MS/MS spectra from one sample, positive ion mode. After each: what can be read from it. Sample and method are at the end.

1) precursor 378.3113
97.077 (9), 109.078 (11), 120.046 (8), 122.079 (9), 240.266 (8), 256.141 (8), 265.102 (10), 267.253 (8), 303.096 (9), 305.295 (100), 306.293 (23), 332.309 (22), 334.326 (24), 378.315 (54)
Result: Unassigned. tR 5.6 min.

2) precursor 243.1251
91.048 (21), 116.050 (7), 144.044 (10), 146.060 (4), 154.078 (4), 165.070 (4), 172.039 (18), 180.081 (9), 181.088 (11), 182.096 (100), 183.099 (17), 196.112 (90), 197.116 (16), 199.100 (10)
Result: Not annotated. tR 4.6 min.

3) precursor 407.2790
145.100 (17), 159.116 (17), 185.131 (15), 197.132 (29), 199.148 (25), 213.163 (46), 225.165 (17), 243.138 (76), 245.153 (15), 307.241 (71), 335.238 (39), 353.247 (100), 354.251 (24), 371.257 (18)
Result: 3-alpha-7-beta-12-keto, C24H38O5, [M+H]+, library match (level 2). SMILES CC(CCC(=O)O)C1CCC2C3C(O)CC4CC(O)CCC4(C)C3CC(=O)C12C. Belongs to Lipids and lipid-like molecules > Steroids and steroid derivatives. tR 4.9 min.
Peak formulas, by exact mass: 145.100 C11H13+; 159.116 C12H15+; 185.131 C14H17+; 197.132 C15H17+; 199.148 C15H19+; 213.163 C16H21+; 245.153 C16H21O2+; 307.241 C23H31+; 353.247 C24H33O2+; 371.257 C24H35O3+

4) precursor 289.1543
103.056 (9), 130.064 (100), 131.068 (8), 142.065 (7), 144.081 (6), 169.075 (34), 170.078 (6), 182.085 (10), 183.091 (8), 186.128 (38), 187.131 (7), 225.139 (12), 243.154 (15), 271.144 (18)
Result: C16H21N2O3+; most likely C16H20N2O3 as [M+H]+. No structure assigned. (p = 0.93). tR 3.4 min.
Peak formulas, by exact mass: 130.064 C9H8N+; 142.065 C10H8N+; 144.081 C10H10N+; 169.075 C11H9N2+; 183.091 C12H11N2+; 225.139 C15H17N2+; 271.144 C16H19N2O2+

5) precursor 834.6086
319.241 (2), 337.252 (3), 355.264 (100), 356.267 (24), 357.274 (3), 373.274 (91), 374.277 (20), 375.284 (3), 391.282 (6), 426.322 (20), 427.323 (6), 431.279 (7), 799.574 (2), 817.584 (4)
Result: The ion is C48H84NO10+. Likely class: Steroids and steroid derivatives. (p = 0.97). tR 5.2 min.
Peak formulas, by exact mass: 355.264 C24H35O2+; 373.274 C24H37O3+; 391.282 C24H39O4+; 426.322 C24H44NO5+; 431.279 C26H39O5+

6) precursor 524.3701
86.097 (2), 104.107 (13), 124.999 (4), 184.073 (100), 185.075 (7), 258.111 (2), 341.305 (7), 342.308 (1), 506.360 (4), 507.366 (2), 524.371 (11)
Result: Level 3: LPC 18:0 | C26H54NO7P | [M+H]+. tR 7.2 min.
Peak formulas, by exact mass: 104.107 C5H14NO+; 184.073 C5H15NO4P+; 341.305 C21H41O3+; 524.371 C26H55NO7P+ precursor

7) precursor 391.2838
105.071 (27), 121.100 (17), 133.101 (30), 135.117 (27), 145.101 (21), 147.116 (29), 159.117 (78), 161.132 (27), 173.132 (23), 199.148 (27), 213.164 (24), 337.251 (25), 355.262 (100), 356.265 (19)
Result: The ion is C24H39O4+. Likely class: Steroids and steroid derivatives. (p = 1.00). tR 5.0 min.
Peak formulas, by exact mass: 121.100 C9H13+; 133.101 C10H13+; 135.117 C10H15+; 145.101 C11H13+; 147.116 C11H15+; 159.117 C12H15+; 161.132 C12H17+; 173.132 C13H17+; 199.148 C15H19+; 213.164 C16H21+; 337.251 C24H33O+; 355.262 C24H35O2+

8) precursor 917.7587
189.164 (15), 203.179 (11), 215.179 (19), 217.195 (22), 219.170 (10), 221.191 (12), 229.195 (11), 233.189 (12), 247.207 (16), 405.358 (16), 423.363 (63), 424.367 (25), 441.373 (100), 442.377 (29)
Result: The ion is C60H101O6+. (p = 0.97). tR 7.3 min.
Peak formulas, by exact mass: 189.164 C14H21+; 203.179 C15H23+; 215.179 C16H23+; 217.195 C16H25+; 229.195 C17H25+; 233.189 C16H25O+; 405.358 C23H49O5+; 423.363 C30H47O+; 441.373 C30H49O2+

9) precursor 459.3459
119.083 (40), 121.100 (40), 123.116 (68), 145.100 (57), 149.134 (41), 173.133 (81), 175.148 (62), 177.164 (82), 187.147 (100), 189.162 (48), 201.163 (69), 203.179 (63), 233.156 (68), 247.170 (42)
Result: C29H47O4+; most likely C29H46O4 as [M+H]+. No structure assigned. Likely class: Prenol lipids. (p = 0.96). tR 6.8 min.
Peak formulas, by exact mass: 121.100 C9H13+; 123.116 C9H15+; 145.100 C11H13+; 173.133 C13H17+; 175.148 C13H19+; 187.147 C14H19+; 201.163 C15H21+; 203.179 C15H23+

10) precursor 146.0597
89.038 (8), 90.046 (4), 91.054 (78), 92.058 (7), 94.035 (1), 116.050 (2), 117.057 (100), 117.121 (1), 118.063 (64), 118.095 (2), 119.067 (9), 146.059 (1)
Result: The ion is C9H8NO+. (p = 1.00). tR 3.1 min.
Peak formulas, by exact mass: 89.038 C7H5+; 91.054 C7H7+; 117.057 C8H7N+•; 146.059 C9H8NO+ precursor

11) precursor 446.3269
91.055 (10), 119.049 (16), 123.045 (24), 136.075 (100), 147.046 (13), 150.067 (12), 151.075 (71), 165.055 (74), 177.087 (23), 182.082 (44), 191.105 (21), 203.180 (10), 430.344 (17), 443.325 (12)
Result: The ion is C27H44NO4+. Likely class: Carboxylic acids and derivatives. (p = 1.00). tR 7.6 min.
Peak formulas, by exact mass: 119.049 C8H7O+; 136.075 C8H10NO+; 150.067 C9H10O2+•; 151.075 C9H11O2+; 165.055 C9H9O3+; 191.105 C12H15O2+; 203.180 C15H23+

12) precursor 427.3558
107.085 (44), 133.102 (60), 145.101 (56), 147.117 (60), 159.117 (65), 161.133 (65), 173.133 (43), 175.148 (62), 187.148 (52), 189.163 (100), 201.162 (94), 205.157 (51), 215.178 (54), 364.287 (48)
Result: The ion is C29H47O2+. (p = 1.00). tR 6.7 min.
Peak formulas, by exact mass: 107.085 C8H11+; 145.101 C11H13+; 147.117 C11H15+; 159.117 C12H15+; 175.148 C13H19+; 187.148 C14H19+; 189.163 C14H21+; 201.162 C15H21+; 205.157 C14H21O+; 215.178 C16H23+

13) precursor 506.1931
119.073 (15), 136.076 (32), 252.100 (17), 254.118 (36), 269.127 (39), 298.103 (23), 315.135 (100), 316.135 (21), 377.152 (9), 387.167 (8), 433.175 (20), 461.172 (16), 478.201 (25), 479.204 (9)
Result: C27H28N3O7+; most likely C27H27N3O7 as [M+H]+. No structure assigned. Likely class: Carboxylic acids and derivatives. (p = 0.94). tR 2.7 min.
Chance of each structure for C27H27N3O7 [M+H]+: NC1Cc2ccc(O)c(c2)Oc2ccc(cc2)CC(C(=O)O)NC(=O)C(Cc2ccc(O)cc2)NC1=O (in silico) 0.14; NC1Cc2ccc(cc2)Oc2cc(ccc2O)CC(C(=O)O)N=C(O)C(Cc2ccc(O)cc2)N=C1O (in silico) 0.03; not listed 0.83
Peak formulas, by exact mass: 119.073 C8H9N+•; 252.100 C16H14NO2+; 269.127 C16H17N2O2+; 315.135 C20H17N3O+•; 433.175 C25H25N2O5+

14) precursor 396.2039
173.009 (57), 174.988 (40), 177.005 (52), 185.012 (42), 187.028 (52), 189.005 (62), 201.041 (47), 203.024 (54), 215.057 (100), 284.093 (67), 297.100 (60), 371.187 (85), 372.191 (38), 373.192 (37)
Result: Unknown. tR 7.3 min.

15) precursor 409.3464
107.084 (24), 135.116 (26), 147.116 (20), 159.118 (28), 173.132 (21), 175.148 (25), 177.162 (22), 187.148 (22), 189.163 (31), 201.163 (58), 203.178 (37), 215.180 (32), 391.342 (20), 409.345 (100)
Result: The ion is C29H45O+. (p = 0.99). tR 7.5 min.
Peak formulas, by exact mass: 135.116 C10H15+; 147.116 C11H15+; 173.132 C13H17+; 175.148 C13H19+; 187.148 C14H19+; 189.163 C14H21+; 201.163 C15H21+; 203.178 C15H23+; 409.345 C29H45O+ precursor

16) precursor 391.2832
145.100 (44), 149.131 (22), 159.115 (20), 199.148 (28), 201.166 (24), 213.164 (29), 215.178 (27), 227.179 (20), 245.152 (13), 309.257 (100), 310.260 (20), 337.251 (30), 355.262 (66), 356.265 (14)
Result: [M+H]+ of 12-Ketolithocholic acid (C24H38O4); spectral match. CC(CCC(=O)O)C1CCC2C3CCC4CC(O)CCC4(C)C3CC(=O)C12C. (Lipids and lipid-like molecules / Steroids and steroid derivatives). tR 5.6 min.
Peak formulas, by exact mass: 145.100 C11H13+; 149.131 C11H17+; 159.115 C12H15+; 199.148 C15H19+; 215.178 C16H23+; 227.179 C17H23+; 245.152 C16H21O2+; 309.257 C23H33+; 337.251 C24H33O+; 355.262 C24H35O2+

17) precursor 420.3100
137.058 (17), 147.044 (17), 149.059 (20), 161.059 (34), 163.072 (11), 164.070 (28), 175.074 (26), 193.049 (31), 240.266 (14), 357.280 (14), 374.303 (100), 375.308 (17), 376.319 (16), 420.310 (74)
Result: C25H42NO4+; most likely C25H41NO4 as [M+H]+. No structure assigned. (p = 0.95). tR 6.4 min.
Chance of each structure for C25H41NO4 [M+H]+: CCCCCCCCCCCCCCCC1NC(C(=O)O)Cc2cc(O)c(O)cc21 (in silico) 0.16; not listed 0.84
Peak formulas, by exact mass: 147.044 C9H7O2+; 149.059 C9H9O2+; 161.059 C10H9O2+; 164.070 C9H10NO2+; 175.074 C11H11O2+; 193.049 C10H9O4+; 374.303 C24H40NO2+; 376.319 C24H42NO2+; 420.310 C25H42NO4+ precursor

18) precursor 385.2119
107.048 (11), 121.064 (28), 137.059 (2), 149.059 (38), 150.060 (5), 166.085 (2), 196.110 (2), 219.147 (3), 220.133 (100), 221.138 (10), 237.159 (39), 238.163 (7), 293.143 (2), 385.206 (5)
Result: The ion is C22H29N2O4+. (p = 0.99). tR 3.8 min.
Peak formulas, by exact mass: 121.064 C8H9O+; 149.059 C9H9O2+; 220.133 C13H18NO2+; 237.159 C13H21N2O2+; 385.206 C22H29N2O4+ precursor

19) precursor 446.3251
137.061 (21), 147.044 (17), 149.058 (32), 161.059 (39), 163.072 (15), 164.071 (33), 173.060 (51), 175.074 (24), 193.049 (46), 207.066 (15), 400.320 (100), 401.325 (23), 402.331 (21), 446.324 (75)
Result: The ion is C27H44NO4+. (p = 0.97). tR 6.6 min.
Peak formulas, by exact mass: 147.044 C9H7O2+; 149.058 C9H9O2+; 161.059 C10H9O2+; 164.071 C9H10NO2+; 173.060 C11H9O2+; 175.074 C11H11O2+; 193.049 C10H9O4+; 400.320 C26H42NO2+; 446.324 C27H44NO4+ precursor

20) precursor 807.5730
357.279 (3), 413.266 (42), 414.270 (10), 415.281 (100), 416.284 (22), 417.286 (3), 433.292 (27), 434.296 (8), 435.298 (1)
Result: The ion is C48H80NaO8+. Likely class: Steroids and steroid derivatives. (p = 1.00). tR 6.0 min.

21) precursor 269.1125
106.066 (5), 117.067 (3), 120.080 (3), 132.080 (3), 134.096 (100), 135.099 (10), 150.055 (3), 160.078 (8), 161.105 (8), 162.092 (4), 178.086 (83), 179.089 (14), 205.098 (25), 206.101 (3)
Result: C12H17N2O5+; most likely C12H16N2O5 as [M+H]+. No structure assigned. Likely class: Carboxylic acids and derivatives. (p = 0.92). tR 1.7 min.
Chance of each structure for C12H16N2O5 [M+H]+: NC(CCCCn1c(C=O)ccc1C(=O)O)C(=O)O (in silico) 0.19; not listed 0.81
Peak formulas, by exact mass: 134.096 C9H12N+; 178.086 C10H12NO2+

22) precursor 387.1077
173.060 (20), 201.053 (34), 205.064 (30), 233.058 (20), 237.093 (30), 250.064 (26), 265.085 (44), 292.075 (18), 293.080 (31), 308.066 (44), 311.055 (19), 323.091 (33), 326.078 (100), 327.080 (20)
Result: C20H19O8+; most likely C20H18O8 as [M+H]+. No structure assigned. (p = 0.98). tR 4.1 min.
Chance of each structure for C20H18O8 [M+H]+: DCA-CC, COc1cc(C2Oc3c(OC)cc(C=CC(=O)O)cc3C2C(=O)O)ccc1O 0.31; COc1cc(C=C(C(=O)O)C(=Cc2ccc(O)c(OC)c2)C(=O)O)ccc1O 0.10; 8,5'-Diferulic acid, COc1cc(C=C(C(=O)O)c2cc(C=CC(=O)O)cc(OC)c2O)ccc1O 0.08; COc1cc(C=C(C(=O)O)c2c(C=CC(=O)O)ccc(OC)c2O)ccc1O 0.07; 3,4-bis(4-hydroxy-3-methoxyphenyl)hexa-2,4-dienedioic acid, COc1cc(C(=CC(=O)O)C(=CC(=O)O)c2ccc(O)c(OC)c2)ccc1O 0.03; not listed 0.41
Peak formulas, by exact mass: 173.060 C11H9O2+; 205.064 C15H9O+; 233.058 C16H9O2+; 265.085 C17H13O3+; 293.080 C18H13O4+; 308.066 C18H12O5+•; 323.091 C19H15O5+; 326.078 C18H14O6+•

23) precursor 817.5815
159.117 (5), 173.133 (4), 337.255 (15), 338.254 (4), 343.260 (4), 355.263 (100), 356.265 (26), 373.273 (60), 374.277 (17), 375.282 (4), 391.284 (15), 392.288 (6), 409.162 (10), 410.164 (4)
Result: The ion is C48H81O10+. Likely class: Steroids and steroid derivatives. (p = 1.00). tR 5.0 min.
Chance of each structure for C24H40O5 [2M+H]+: cholic acid, CC(CCC(=O)O)C1CCC2C3C(O)CC4CC(O)CCC4(C)C3CC(O)C12C 0.30; not listed 0.70
Peak formulas, by exact mass: 159.117 C12H15+; 173.133 C13H17+; 355.263 C24H35O2+; 373.273 C24H37O3+; 391.284 C24H39O4+; 409.162 C24H25O6+

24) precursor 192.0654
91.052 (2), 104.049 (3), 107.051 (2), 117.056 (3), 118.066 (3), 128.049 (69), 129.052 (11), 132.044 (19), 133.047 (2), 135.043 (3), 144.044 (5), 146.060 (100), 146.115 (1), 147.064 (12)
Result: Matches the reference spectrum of (2-oxo-2,3-dihydro-1H-indol-3-yl)acetic acid. Formula C10H9NO3, ion [M+H]+, structure O=C(O)CC1C(O)=Nc2ccccc21. The isomer 2-oxo-1,2,3,4-tetrahydroquinoline-4-carboxylic acid (O=C1CC(C(=O)O)c2ccccc2N1) fits about as well. Compound class: Organoheterocyclic compounds > Indoles and derivatives. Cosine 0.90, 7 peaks. tR 2.4 min.
Peak formulas, by exact mass: 104.049 C7H6N+; 128.049 C9H6N+; 132.044 C8H6NO+; 146.060 C9H8NO+

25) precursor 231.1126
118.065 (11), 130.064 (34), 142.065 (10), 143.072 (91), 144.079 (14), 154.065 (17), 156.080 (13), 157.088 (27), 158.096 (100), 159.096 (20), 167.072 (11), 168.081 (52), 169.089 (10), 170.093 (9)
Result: [M+H]+ of Tetrahydroharman-3-carboxylic acid (C13H14N2O2); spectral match. CC1NC(C(=O)O)Cc2c1[nH]c1ccccc21. Belongs to Alkaloids and derivatives / Harmala alkaloids. tR 2.2 min.
Peak formulas, by exact mass: 118.065 C8H8N+; 130.064 C9H8N+ indolylmethyl (quinolinium); 142.065 C10H8N+; 143.072 C10H9N+•; 154.065 C11H8N+; 156.080 C11H10N+; 157.088 C11H11N+•; 158.096 C11H12N+; 167.072 C12H9N+•; 168.081 C12H10N+; 169.089 C12H11N+•

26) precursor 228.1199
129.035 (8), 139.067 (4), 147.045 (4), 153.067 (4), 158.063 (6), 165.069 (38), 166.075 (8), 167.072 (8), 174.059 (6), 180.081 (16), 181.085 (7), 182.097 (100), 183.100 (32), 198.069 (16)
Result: No confident match or formula. tR 5.3 min.

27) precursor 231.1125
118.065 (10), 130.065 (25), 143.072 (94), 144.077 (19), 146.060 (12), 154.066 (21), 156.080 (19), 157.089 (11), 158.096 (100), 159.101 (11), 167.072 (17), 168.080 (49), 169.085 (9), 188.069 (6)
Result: C13H14N2O2, seen as [M+H]+. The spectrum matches Tetrahydroharman-3-carboxylic acid, CC1NC(C(=O)O)Cc2c1[nH]c1ccccc21 (MSI level 2). Class: Alkaloids and derivatives > Harmala alkaloids. tR 1.7 min.
Peak formulas, by exact mass: 118.065 C8H8N+; 130.065 C9H8N+ indolylmethyl (quinolinium); 143.072 C10H9N+•; 146.060 C9H8NO+; 156.080 C11H10N+; 158.096 C11H12N+; 167.072 C12H9N+•; 168.080 C12H10N+

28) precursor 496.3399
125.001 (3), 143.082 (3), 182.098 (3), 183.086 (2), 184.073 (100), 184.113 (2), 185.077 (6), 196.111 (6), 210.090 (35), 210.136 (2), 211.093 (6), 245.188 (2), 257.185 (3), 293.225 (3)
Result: The ion is C24H51NO7P+. Likely class: Glycerophospholipids. (p = 0.98). tR 6.5 min.
Peak formulas, by exact mass: 184.073 C5H15NO4P+; 196.111 C14H14N+

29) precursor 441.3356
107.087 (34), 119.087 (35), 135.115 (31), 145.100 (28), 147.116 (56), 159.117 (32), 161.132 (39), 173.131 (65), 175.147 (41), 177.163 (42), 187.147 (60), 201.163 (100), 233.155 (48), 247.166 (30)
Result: The ion is C29H45O3+. (p = 1.00). tR 6.8 min.
Peak formulas, by exact mass: 135.115 C10H15+; 145.100 C11H13+; 147.116 C11H15+; 159.117 C12H15+; 161.132 C12H17+; 173.131 C13H17+; 175.147 C13H19+; 177.163 C13H21+; 187.147 C14H19+; 201.163 C15H21+

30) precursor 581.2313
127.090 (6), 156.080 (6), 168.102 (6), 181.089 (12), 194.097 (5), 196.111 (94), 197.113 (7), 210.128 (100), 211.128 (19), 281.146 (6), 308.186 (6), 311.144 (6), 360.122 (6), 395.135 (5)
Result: Not annotated. tR 3.6 min.

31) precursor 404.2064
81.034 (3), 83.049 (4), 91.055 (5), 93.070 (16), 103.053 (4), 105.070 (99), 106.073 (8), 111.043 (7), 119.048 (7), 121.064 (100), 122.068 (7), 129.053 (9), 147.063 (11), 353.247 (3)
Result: C22H30NO6+; most likely C22H26O6 as [M+NH4]+. No structure assigned. (p = 0.98). tR 5.3 min.
Chance of each structure for C22H26O6 [M+NH4]+: Cc1ccc(C2OC3COC(c4ccc(C)cc4)OC3C(C(O)CO)O2)cc1 0.46; Cc1ccc(C2OCC(C(O)C(O)C3COC(c4ccc(C)cc4)O3)O2)cc1 0.08; Cc1ccccc1C1OC2COC(c3ccccc3C)OC2C(C(O)CO)O1 0.05; Cc1ccc(C2OCC(C3OC(c4ccc(C)cc4)OC3C(O)CO)O2)cc1 0.05; not listed 0.36
Peak formulas, by exact mass: 83.049 C5H7O+; 91.055 C7H7+; 93.070 C7H9+; 105.070 C8H9+; 111.043 C6H7O2+; 121.064 C8H9O+; 129.053 C6H9O3+

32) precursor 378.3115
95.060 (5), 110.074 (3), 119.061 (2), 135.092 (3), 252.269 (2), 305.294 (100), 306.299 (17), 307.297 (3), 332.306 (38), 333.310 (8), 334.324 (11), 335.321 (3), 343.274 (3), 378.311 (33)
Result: C22H40N3O2+; most likely C22H39N3O2 as [M+H]+. No structure assigned. Likely class: Carboxylic acids and derivatives. (p = 0.97). tR 5.5 min.
Chance of each structure for C22H39N3O2 [M+H]+: CCCCCCCCCCCCCCCC1NC(C(=O)O)Cc2[nH]cnc21 (in silico) 0.19; not listed 0.81
Peak formulas, by exact mass: 95.060 C5H7N2+; 305.294 C20H37N2+; 332.306 C21H38N3+; 378.311 C22H40N3O2+ precursor

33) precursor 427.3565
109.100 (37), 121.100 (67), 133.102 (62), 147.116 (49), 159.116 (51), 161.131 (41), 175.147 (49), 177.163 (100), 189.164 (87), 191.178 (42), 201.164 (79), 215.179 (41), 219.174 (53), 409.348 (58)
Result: The ion is C29H47O2+. (p = 1.00). tR 7.3 min.
Peak formulas, by exact mass: 109.100 C8H13+; 121.100 C9H13+; 147.116 C11H15+; 159.116 C12H15+; 161.131 C12H17+; 175.147 C13H19+; 177.163 C13H21+; 189.164 C14H21+; 191.178 C14H23+; 201.164 C15H21+; 215.179 C16H23+; 219.174 C15H23O+

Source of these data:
Organism or sample type: Mus musculus
Mass spectrometer: impact
Extract: methanol-water (1:1)
Material: caecum tissue
Health: healthy
Method: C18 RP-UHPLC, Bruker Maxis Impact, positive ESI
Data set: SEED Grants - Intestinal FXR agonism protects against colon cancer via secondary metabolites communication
Tags: SEED Grants, Mouse, GNPS, Metabolomics
